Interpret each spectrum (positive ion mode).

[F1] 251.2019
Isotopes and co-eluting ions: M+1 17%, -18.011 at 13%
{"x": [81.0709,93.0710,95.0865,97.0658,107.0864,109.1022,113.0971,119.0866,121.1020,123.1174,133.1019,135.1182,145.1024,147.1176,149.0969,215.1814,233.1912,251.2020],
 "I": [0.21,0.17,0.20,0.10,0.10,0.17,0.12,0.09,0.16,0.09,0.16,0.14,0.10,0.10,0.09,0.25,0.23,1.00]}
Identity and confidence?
Ion formula C16H27O2+; adduct and structure open. RT = 4 s Energy setting: 25.
Peak formulas, by exact mass: 81.0709 C6H9+ loss of C10H18O2; 93.0710 C7H9+ loss of C9H18O2; 95.0865 C7H11+ loss of C9H16O2; 97.0658 C6H9O+ loss of C10H18O; 107.0864 C8H11+ loss of C8H16O2; 109.1022 C8H13+ loss of C8H14O2; 113.0971 C7H13O+ loss of C9H14O; 119.0866 C9H11+ loss of C7H16O2; 121.1020 C9H13+ loss of C7H14O2; 123.1174 C9H15+ loss of C7H12O2; 133.1019 C10H13+ loss of C6H14O2; 135.1182 C10H15+ loss of C6H12O2; 147.1176 C11H15+ loss of C5H12O2; 149.0969 C10H13O+ loss of C6H14O; 215.1814 C16H23+ loss of 2 H2O; 233.1912 C16H25O+ loss of H2O; 251.2020 C16H27O2+ precursor

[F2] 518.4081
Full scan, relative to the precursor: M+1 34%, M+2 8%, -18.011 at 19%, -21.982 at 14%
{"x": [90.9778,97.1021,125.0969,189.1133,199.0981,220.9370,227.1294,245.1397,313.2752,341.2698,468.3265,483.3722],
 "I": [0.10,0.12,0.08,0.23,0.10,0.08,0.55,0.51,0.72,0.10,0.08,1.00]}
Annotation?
Ion formula C28H56NO7+; adduct and structure open. Class: Glycerolipids. RT = 5 s Energy setting: 25.
Peak formulas, by exact mass: 97.1021 C7H13+; 125.0969 C8H13O+; 189.1133 C9H17O4+; 199.0981 C10H15O4+; 227.1294 C12H19O4+; 245.1397 C12H21O5+; 313.2752 C19H37O3+; 483.3722 C28H51O6+ loss of H2O + NH3

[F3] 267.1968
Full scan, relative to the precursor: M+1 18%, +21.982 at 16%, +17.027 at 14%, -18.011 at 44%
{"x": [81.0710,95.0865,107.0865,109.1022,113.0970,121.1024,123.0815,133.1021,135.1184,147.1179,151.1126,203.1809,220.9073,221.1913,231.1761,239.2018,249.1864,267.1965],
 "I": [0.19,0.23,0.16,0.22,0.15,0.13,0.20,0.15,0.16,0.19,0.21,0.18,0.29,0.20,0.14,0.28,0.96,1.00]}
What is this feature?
Ion formula C16H27O3+; adduct and structure open. RT = 5 s Energy setting: 25.
Peak formulas, by exact mass: 81.0710 C6H9+ loss of C10H18O3; 95.0865 C7H11+ loss of C9H16O3; 107.0865 C8H11+ loss of C8H16O3; 109.1022 C8H13+ loss of C8H14O3; 113.0970 C7H13O+ loss of C9H14O2; 121.1024 C9H13+ loss of C7H14O3; 123.0815 C8H11O+ loss of C8H16O2; 133.1021 C10H13+ loss of C6H14O3; 135.1184 C10H15+ loss of C6H12O3; 147.1179 C11H15+ loss of C5H12O3; 151.1126 C10H15O+ loss of C6H12O2; 203.1809 C15H23+ loss of CH2O2 + H2O; 221.1913 C15H25O+ loss of CH2O2; 231.1761 C16H23O+ loss of 2 H2O; 239.2018 C15H27O2+ loss of CO; 249.1864 C16H25O2+ loss of H2O; 267.1965 C16H27O3+ precursor

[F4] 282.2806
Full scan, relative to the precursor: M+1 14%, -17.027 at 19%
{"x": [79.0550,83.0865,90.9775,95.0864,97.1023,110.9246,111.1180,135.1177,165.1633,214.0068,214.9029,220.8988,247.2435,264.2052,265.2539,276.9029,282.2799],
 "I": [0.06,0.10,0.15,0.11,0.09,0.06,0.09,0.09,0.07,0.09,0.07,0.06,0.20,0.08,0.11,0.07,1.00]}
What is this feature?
Ion formula C18H36NO+; adduct and structure open. RT = 16 s Energy setting: 25.
Peak formulas, by exact mass: 79.0550 C6H7+; 83.0865 C6H11+ loss of C12H25NO; 95.0864 C7H11+ loss of C11H25NO; 97.1023 C7H13+ loss of C11H23NO; 111.1180 C8H15+ loss of C10H21NO; 135.1177 C10H15+ loss of C8H21NO; 247.2435 C18H31+ loss of H2O + NH3; 265.2539 C18H33O+ loss of NH3; 282.2799 C18H36NO+ precursor

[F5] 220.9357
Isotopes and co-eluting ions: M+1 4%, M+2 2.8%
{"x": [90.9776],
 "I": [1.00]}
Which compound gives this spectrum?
Unknown. RT = 25 s Energy setting: 25.

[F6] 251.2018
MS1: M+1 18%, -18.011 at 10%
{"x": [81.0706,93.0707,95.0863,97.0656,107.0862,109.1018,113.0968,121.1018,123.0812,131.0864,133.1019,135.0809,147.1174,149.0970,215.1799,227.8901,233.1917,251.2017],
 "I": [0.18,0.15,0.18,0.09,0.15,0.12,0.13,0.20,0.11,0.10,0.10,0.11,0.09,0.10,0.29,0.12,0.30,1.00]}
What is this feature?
Ion formula C16H27O2+; adduct and structure open. RT = 25 s Energy setting: 25.
Peak formulas, by exact mass: 81.0706 C6H9+ loss of C10H18O2; 93.0707 C7H9+ loss of C9H18O2; 95.0863 C7H11+ loss of C9H16O2; 97.0656 C6H9O+ loss of C10H18O; 107.0862 C8H11+ loss of C8H16O2; 109.1018 C8H13+ loss of C8H14O2; 113.0968 C7H13O+ loss of C9H14O; 121.1018 C9H13+ loss of C7H14O2; 123.0812 C8H11O+ loss of C8H16O; 131.0864 C10H11+ loss of C6H16O2; 133.1019 C10H13+ loss of C6H14O2; 135.0809 C9H11O+ loss of C7H16O; 147.1174 C11H15+ loss of C5H12O2; 149.0970 C10H13O+ loss of C6H14O; 233.1917 C16H25O+ loss of H2O; 251.2017 C16H27O2+ precursor

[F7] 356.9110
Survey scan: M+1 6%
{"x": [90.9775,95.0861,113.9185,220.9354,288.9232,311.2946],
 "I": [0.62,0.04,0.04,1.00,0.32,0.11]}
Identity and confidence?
No confident match or formula. RT = 28 s Energy setting: 25.

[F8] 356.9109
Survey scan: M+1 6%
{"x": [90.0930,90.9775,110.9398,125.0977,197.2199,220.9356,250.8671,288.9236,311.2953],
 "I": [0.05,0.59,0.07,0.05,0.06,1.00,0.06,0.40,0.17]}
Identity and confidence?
No confident match or formula. RT = 42 s Energy setting: 25.

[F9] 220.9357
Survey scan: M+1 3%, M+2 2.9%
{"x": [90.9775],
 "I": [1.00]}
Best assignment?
No confident match or formula. RT = 45 s Energy setting: 25.

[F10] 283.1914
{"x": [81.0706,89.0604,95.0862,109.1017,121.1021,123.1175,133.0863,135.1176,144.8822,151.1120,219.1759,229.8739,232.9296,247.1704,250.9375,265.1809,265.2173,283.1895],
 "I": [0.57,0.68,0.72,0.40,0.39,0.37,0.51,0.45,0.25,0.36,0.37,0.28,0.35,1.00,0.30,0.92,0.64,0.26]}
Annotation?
Ion formula C16H27O4+; adduct and structure open. RT = 49 s Energy setting: 25.
Peak formulas, by exact mass: 81.0706 C6H9+; 95.0862 C7H11+ loss of C9H16O4; 109.1017 C8H13+ loss of C8H14O4; 121.1021 C9H13+ loss of C7H14O4; 123.1175 C9H15+ loss of C7H12O4; 135.1176 C10H15+ loss of C6H12O4; 219.1759 C15H23O+ loss of CH2O2 + H2O; 247.1704 C16H23O2+ loss of 2 H2O; 283.1895 C16H27O4+ precursor

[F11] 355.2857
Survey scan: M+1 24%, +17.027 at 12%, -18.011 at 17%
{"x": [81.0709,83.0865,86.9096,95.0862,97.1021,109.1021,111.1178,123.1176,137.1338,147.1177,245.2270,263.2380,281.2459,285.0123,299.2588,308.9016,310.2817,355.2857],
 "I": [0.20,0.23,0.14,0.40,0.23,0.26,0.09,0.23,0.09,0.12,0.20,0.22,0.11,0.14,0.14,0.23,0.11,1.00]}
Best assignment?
Ion formula C21H39O4+; adduct and structure open. RT = 54 s Energy setting: 25.
Peak formulas, by exact mass: 81.0709 C6H9+; 83.0865 C6H11+; 95.0862 C7H11+; 97.1021 C7H13+; 109.1021 C8H13+; 111.1178 C8H15+; 123.1176 C9H15+; 137.1338 C10H17+; 147.1177 C11H15+; 355.2857 C21H39O4+ precursor

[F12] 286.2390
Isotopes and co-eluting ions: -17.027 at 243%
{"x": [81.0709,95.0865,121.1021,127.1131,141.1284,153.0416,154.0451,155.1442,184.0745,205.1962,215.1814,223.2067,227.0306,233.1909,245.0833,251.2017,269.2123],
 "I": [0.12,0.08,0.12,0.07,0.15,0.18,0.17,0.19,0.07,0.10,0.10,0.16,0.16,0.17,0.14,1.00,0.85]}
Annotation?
C16H32NO3+; most likely C16H28O3 as [M+NH4]+. No structure assigned. RT = 55 s Energy setting: 25.
Peak formulas, by exact mass: 81.0709 C6H9+; 95.0865 C7H11+ loss of C9H21NO3; 121.1021 C9H13+ loss of C7H19NO3; 127.1131 C8H15O+ loss of C8H17NO2; 141.1284 C9H17O+ loss of C7H15NO2; 155.1442 C10H19O+ loss of C6H13NO2; 205.1962 C15H25+ loss of CH7NO3; 215.1814 C16H23+ loss of H9NO3; 223.2067 C15H27O+ loss of CH5NO2; 251.2017 C16H27O2+ loss of H2O + NH3; 269.2123 C16H29O3+ loss of NH3

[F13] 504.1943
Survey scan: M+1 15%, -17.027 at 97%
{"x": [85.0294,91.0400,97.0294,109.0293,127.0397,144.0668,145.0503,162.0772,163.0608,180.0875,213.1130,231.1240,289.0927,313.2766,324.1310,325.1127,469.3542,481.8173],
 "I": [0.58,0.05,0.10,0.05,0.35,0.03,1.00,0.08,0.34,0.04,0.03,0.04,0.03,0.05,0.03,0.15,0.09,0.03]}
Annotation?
C18H34NO15+; most likely C18H30O15 as [M+NH4]+. No structure assigned. Class: Organooxygen compounds. RT = 56 s Energy setting: 25.
Peak formulas, by exact mass: 85.0294 C4H5O2+; 91.0400 C3H7O3+; 97.0294 C5H5O2+; 109.0293 C6H5O2+; 127.0397 C6H7O3+; 145.0503 C6H9O4+; 162.0772 C6H12NO4+; 163.0608 C6H11O5+

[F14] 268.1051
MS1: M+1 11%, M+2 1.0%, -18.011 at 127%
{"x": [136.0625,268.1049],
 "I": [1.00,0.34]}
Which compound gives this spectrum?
C10H13N5O4, seen as [M+H]+; assigned to Adenosine, Nc1ncnc2c1ncn2C1OC(CO)C(O)C1O. Class: Purine nucleosides. RT = 56 s Energy setting: 25.
Peak formulas, by exact mass: 136.0625 C5H6N5+ protonated adenine; 268.1049 C10H14N5O4+ precursor
Possible structures for C10H13N5O4 [M+H]+ (probability): Adenosine, Nc1ncnc2c1ncn2C1OC(CO)C(O)C1O: 0.90; not listed: 0.10

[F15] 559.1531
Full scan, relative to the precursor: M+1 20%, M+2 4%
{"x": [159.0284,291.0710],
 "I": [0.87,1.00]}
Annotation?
Ion formula C20H24N8NaO10+; adduct and structure open. RT = 56 s Energy setting: 25.

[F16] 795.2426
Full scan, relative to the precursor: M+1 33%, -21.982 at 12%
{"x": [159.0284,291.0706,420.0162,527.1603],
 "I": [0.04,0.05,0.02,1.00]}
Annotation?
Not annotated. RT = 57 s Energy setting: 25.

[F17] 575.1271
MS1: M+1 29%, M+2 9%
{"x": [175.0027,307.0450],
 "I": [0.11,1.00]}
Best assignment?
Ion formula C20H24KN8O10+; adduct and structure open. Another ion of the same compound would help confirm this. RT = 57 s Energy setting: 25.

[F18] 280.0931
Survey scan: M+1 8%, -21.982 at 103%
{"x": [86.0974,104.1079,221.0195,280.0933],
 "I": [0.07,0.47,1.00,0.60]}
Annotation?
C8H20NO6P, seen as [M+Na]+; assigned to Glycero-3-phosphocholine, C[N+](C)(C)CCOP(=O)([O-])OCC(O)CO. Class: Glycerophospholipids. RT = 58 s Energy setting: 25.
Peak formulas, by exact mass: 86.0974 C5H12N+ loss of C3H8NaO6P; 104.1079 C5H14NO+ choline; 221.0195 C5H11NaO6P+ (*CCOP(=O)([O-])OCC(O)CO); 280.0933 C8H20NNaO6P+ precursor
Possible structures for C8H20NO6P [M+Na]+ (probability): Glycero-3-phosphocholine, C[N+](C)(C)CCOP(=O)([O-])OCC(O)CO: 0.98; not listed: 0.02

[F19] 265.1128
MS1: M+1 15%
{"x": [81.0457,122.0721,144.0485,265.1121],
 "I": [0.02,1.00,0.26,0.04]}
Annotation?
Ion formula C12H17N4OS+; adduct and structure open. Class: Diazines. RT = 59 s Energy setting: 25.
Peak formulas, by exact mass: 122.0721 C6H8N3+ loss of C6H9NOS; 144.0485 C6H10NOS+ loss of C6H7N3; 265.1121 C12H17N4OS+ precursor

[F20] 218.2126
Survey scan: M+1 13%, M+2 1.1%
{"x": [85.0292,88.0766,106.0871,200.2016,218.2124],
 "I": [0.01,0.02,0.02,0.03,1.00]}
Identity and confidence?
Ion formula C12H28NO2+; adduct and structure open. RT = 63 s Energy setting: 25.
Peak formulas, by exact mass: 200.2016 C12H26NO+ loss of H2O; 218.2124 C12H28NO2+ precursor

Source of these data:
Mass spectrometer: Thermo Q Exactive Plus Orbitrap
Sample: method: positive mode, reversed phase C18; run type: pooled QC; material: Liver; chromatography: Reversed phase; ACQUITY UPLC CSH C18 (100 x 2.1mm,1.7um)
Data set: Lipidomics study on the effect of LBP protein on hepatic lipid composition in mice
